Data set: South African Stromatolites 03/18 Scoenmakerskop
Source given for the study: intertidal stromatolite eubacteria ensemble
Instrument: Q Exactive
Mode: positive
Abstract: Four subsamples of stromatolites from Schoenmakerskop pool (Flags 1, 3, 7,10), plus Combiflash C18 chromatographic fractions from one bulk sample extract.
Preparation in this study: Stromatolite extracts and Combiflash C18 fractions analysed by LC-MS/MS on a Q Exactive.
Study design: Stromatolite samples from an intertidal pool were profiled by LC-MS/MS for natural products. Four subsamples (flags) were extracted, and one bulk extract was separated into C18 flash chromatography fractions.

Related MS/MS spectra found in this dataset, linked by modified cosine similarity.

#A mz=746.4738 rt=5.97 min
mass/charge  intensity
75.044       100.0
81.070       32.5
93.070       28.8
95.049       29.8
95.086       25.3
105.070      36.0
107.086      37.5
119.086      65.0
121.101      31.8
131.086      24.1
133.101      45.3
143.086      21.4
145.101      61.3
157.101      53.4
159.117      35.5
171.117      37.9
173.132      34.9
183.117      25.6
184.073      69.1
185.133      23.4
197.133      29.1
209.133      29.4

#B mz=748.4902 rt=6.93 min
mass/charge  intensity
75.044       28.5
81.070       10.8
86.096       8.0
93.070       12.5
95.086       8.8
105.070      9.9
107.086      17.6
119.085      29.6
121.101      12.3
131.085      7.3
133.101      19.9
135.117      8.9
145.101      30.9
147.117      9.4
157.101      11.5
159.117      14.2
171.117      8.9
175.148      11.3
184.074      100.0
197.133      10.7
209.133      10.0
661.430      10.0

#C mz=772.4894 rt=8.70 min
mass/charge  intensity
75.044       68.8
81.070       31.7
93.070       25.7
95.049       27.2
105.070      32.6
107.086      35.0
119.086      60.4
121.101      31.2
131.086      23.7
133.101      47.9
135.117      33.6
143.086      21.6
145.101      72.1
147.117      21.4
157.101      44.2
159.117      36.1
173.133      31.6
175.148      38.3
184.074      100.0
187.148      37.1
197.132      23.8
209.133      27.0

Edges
A to C: +26.016, +C2H2
B to C: +23.999, +C2

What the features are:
C: [M+H]+ of PC 36:9, C44H70NO8P (rule-based lipid annotation). Sum composition; the individual chains are not resolved.
A: [M+H]+ of PC 34:8, C42H68NO8P (rule-based lipid annotation).
B: phosphatidylcholine; PC 34:7; C42H70NO8P; [M+H]+.
